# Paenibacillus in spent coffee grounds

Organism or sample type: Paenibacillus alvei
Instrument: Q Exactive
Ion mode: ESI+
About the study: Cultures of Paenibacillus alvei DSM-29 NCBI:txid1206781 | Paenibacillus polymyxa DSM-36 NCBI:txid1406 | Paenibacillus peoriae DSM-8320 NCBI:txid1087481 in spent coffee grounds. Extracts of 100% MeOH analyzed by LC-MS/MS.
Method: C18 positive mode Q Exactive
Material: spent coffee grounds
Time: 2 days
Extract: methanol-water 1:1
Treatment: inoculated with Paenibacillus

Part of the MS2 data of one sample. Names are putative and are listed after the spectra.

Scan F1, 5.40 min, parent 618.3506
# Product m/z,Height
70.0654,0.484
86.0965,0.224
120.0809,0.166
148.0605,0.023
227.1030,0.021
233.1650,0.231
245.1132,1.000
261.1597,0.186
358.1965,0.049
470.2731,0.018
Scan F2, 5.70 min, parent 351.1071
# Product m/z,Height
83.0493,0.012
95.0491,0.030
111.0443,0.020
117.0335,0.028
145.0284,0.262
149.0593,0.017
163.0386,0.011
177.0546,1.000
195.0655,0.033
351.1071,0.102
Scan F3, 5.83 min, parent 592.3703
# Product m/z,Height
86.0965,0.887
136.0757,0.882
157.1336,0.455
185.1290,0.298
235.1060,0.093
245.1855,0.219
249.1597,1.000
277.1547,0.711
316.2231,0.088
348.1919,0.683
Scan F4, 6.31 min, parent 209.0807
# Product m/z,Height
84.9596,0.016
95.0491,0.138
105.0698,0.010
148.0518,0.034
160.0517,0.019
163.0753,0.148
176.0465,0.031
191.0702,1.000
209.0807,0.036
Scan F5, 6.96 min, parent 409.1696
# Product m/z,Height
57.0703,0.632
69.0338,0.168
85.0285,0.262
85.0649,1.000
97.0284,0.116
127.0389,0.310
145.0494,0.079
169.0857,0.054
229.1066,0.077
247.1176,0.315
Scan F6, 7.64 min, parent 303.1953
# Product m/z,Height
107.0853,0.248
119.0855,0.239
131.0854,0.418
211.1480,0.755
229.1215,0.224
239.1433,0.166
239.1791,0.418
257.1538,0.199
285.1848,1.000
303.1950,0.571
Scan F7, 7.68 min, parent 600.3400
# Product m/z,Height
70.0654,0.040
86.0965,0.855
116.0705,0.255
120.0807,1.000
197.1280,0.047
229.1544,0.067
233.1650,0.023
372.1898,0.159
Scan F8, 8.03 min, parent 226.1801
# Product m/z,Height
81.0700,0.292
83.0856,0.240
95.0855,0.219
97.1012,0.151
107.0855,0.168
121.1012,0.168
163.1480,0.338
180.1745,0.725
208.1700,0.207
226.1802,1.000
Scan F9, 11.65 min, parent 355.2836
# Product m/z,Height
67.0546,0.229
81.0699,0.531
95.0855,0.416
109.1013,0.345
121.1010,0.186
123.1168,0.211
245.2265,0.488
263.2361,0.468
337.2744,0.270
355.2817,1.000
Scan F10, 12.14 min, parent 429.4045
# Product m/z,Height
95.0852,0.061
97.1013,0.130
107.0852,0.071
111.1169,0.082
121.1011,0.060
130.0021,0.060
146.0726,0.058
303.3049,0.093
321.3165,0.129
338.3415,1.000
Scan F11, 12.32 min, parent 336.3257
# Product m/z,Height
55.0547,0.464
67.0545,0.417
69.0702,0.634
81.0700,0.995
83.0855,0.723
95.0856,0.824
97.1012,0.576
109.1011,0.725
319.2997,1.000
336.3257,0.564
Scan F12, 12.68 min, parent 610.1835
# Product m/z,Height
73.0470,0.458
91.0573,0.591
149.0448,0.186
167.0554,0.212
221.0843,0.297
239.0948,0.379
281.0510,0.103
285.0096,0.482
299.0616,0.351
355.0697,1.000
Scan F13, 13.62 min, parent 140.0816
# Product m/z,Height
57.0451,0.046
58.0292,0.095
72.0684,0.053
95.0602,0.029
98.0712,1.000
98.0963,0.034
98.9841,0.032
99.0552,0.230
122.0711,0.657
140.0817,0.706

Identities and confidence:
F1 (618.3506): Likely formula C31H47N5O8 ([M+H]+, ion C31H48N5O8+). Likely class: Polypeptides.
Assigned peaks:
  70.0654: C4H8N+
  86.0965: C5H12N+
  120.0809: C8H10N+
  233.1650: C14H21N2O+
  245.1132: C10H17N2O5+
  261.1597: C15H21N2O2+
  358.1965: C16H28N3O6+
F2 (351.1071): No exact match. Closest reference: Chlorogenic Acid, O=C(C=Cc1ccc(O)c(O)c1)OC1CC(O)(C(=O)O)CC(O)C1O ([M+H-H2O]+ 337.0918), shifted by +14.0157 (+CH2). Ion formula C17H19O8+. Reads as one more CH2 (methylated form or homolog).
Assigned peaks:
  83.0493: C5H7O+
  95.0491: C6H7O+
  111.0443: C6H7O2+
  117.0335: C8H5O+
  145.0284: C9H5O2+
  149.0593: C9H9O2+
  163.0386: C9H7O3+
  177.0546: C10H9O3+
  195.0655: C10H11O4+
  351.1071: C17H19O8+ precursor
F3 (592.3703): Likely formula C30H49N5O7 ([M+H]+, ion C30H50N5O7+).
Assigned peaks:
  86.0965: C5H12N+
  136.0757: C8H10NO+
  157.1336: C8H17N2O+
  185.1290: C9H17N2O2+
  245.1855: C12H25N2O3+
  249.1597: C14H21N2O2+
  277.1547: C15H21N2O3+
  316.2231: C15H30N3O4+
  348.1919: C18H26N3O4+
F4 (209.0807): Likely formula C11H12O4 ([M+H]+, ion C11H13O4+). Estimated probability 0.93.
Assigned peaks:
  95.0491: C6H7O+
  163.0753: C10H11O2+
  191.0702: C11H11O3+
  209.0807: C11H13O4+ precursor
F5 (409.1696): The ion is best explained as C17H29O11+.
Assigned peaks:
  57.0703: C4H9+
  69.0338: C4H5O+
  85.0285: C4H5O2+
  85.0649: C5H9O+
  97.0284: C5H5O2+
  127.0389: C6H7O3+
  145.0494: C6H9O4+
  169.0857: C9H13O3+
  229.1066: C11H17O5+
  247.1176: C11H19O6+
F6 (303.1953): The ion is C19H27O3+. Estimated probability 1.00.
Assigned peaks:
  107.0853: C8H11+
  119.0855: C9H11+
  131.0854: C10H11+
  211.1480: C16H19+
  229.1215: C15H17O2+
  239.1433: C17H19O+
  239.1791: C18H23+
  257.1538: C17H21O2+
  285.1848: C19H25O2+
  303.1950: C19H27O3+ precursor
F7 (600.3400): Likely formula C31H45N5O7 ([M+H]+, ion C31H46N5O7+). Likely class: Polypeptides.
Ranked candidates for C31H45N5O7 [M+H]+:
  CCC(C)C(NC(=O)C(Cc1ccccc1)NC(=O)C(CC(C)C)NC(=O)C1CCC(=O)N1)C(=O)N1CCCC1C(=O)O (in silico), p=9%
  CCC(C)C(NC(=O)C1CCC(=O)N1)C(=O)NC(Cc1ccccc1)C(=O)NC(C(=O)N1CCCC1C(=O)O)C(C)CC (in silico), p=7%
  something else, p=84%
Assigned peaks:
  70.0654: C4H8N+
  86.0965: C5H12N+
  116.0705: C5H10NO2+
  120.0807: C8H10N+
  197.1280: C10H17N2O2+
  229.1544: C11H21N2O3+
  372.1898: C17H28N2O7+•
F8 (226.1801): The ion is C13H24NO2+. Estimated probability 1.00.
Assigned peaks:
  81.0700: C6H9+
  83.0856: C6H11+
  95.0855: C7H11+
  97.1012: C7H13+
  107.0855: C8H11+
  121.1012: C9H13+
  163.1480: C12H19+
  180.1745: C12H22N+
  208.1700: C13H22NO+
  226.1802: C13H24NO2+ precursor
F9 (355.2836): MG 18:2, C21H38O4, [M+H]+ (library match). Double-bond position and branching are not determined.
Assigned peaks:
  81.0699: C6H9+
  95.0855: C7H11+
  109.1013: C8H13+
  121.1010: C9H13+
  123.1168: C9H15+
  245.2265: C18H29+
  263.2361: C18H31O+
  337.2744: C21H37O3+
  355.2817: C21H39O4+ precursor
F10 (429.4045): The ion is C25H53N2O3+.
Assigned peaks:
  95.0852: C7H11+
  97.1013: C7H13+
  107.0852: C8H11+
  111.1169: C8H15+
  121.1011: C9H13+
  303.3049: C22H39+
  338.3415: C22H44NO+
F11 (336.3257): Likely formula C22H41NO ([M+H]+, ion C22H42NO+).
Assigned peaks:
  55.0547: C4H7+
  67.0545: C5H7+
  69.0702: C5H9+
  81.0700: C6H9+
  83.0855: C6H11+
  95.0856: C7H11+
  97.1012: C7H13+
  109.1011: C8H13+
  319.2997: C22H39O+
  336.3257: C22H42NO+ precursor
F12 (610.1835): No annotation.
F13 (140.0816): The ion is C6H10N3O+. Estimated probability 1.00.
Assigned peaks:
  57.0451: C2H5N2+
  58.0292: C2H4NO+
  98.0712: C4H8N3+
  99.0552: C4H7N2O+
  122.0711: C6H8N3+
  140.0817: C6H10N3O+ precursor
